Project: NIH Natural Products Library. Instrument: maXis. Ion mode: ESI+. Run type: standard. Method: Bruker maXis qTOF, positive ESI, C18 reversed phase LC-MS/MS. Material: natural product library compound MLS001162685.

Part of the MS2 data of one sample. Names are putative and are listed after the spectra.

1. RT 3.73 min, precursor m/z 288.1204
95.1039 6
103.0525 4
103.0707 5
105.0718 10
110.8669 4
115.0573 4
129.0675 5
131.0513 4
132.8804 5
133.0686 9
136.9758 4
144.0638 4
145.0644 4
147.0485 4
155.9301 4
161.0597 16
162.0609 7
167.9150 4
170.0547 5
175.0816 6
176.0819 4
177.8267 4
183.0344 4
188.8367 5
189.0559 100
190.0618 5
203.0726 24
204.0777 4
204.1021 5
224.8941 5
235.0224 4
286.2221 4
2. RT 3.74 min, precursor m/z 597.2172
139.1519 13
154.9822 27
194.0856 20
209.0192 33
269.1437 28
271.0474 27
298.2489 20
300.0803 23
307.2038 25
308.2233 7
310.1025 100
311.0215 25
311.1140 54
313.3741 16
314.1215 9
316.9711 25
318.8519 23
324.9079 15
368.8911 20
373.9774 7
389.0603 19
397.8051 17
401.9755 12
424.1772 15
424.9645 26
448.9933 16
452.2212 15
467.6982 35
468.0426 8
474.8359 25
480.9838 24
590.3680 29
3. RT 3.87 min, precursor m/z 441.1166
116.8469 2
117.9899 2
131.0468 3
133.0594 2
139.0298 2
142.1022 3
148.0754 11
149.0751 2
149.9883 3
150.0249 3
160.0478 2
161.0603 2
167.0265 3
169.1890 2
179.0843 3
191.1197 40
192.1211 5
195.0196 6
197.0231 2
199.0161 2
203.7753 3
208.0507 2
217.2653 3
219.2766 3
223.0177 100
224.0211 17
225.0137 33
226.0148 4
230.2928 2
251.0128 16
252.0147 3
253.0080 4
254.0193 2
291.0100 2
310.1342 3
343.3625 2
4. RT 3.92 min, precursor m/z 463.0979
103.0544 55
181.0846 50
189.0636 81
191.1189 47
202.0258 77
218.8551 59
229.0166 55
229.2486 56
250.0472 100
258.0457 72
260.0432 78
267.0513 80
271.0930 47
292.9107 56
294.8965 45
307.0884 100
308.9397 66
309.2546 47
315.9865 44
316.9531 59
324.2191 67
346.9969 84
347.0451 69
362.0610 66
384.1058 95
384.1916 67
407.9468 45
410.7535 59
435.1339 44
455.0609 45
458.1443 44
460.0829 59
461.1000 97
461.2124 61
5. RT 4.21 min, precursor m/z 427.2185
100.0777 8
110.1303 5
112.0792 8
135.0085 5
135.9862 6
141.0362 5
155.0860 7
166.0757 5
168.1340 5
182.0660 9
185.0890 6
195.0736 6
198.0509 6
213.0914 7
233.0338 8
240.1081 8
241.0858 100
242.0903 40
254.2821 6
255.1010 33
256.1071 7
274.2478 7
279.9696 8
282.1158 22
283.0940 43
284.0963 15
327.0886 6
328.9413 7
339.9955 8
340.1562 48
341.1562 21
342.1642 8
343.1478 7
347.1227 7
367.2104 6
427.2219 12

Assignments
1 (288.1204): Composition C16H18NO4+; not identified further. Likely class: Coumarins and derivatives.
Annotated peaks: 204.1021 = C12H14NO2+ | 203.0726 = C12H11O3+ | 189.0559 = C11H9O3+ | 161.0597 = C10H9O2+ | 131.0513 = C9H7O+ | 105.0718 = C8H9+
2 (597.2172): Likely formula C16H17NO4 ([2M+Na]+, ion C32H34N2NaO8+). Likely class: Coumarins and derivatives. This ion alone may not settle the call.
Annotated peaks: 389.0603 = C20H14NaO7+ | 154.9822 = C2H3O8+
3 (441.1166): Likely formula C23H21ClN2O5 ([M+H]+, ion C23H22ClN2O5+). Likely class: Lupin alkaloids.
Annotated peaks: 251.0128 = C12H8ClO4+ | 148.0754 = C9H10NO+
Possible structures for C23H21ClN2O5 [M+H]+ (probability): Cc1c(CC(=O)N2CC3CC(C2)c2cccc(=O)n2C3)c(=O)oc2cc(O)c(Cl)cc12, p=30% | not listed, p=70%
4 (463.0979): Likely formula C23H21ClN2O5 ([M+Na]+, ion C23H21ClN2NaO5+). Likely class: Lupin alkaloids. This ion alone may not settle the call.
Annotated peaks: 362.0610 = C21H13ClNO3+ | 271.0930 = C14H16NaO4+ | 103.0544 = C8H7+
5 (427.2185): Likely formula C24H30N2O5 ([M+H]+, ion C24H31N2O5+). Likely class: Coumarins and derivatives.
Annotated peaks: 427.2219 = precursor | 343.1478 = C22H19N2O2+ | 340.1562 = C20H22NO4+ | 283.0940 = C17H15O4+ | 282.1158 = C17H16NO3+ | 241.0858 = C15H13O3+ | 213.0914 = C14H13O2+ | 155.0860 = C12H11+ | 100.0777 = C5H10NO+
Possible structures for C24H30N2O5 [M+H]+ (probability): Cc1oc2cc3oc(=O)c(CCC(=O)NCCCN4CCOCC4)c(C)c3cc2c1C, p=12% | Cc1coc2c(C)c3oc(=O)c(CCC(=O)NCCCN4CCOCC4)c(C)c3cc12, p=8% | not listed, p=80%
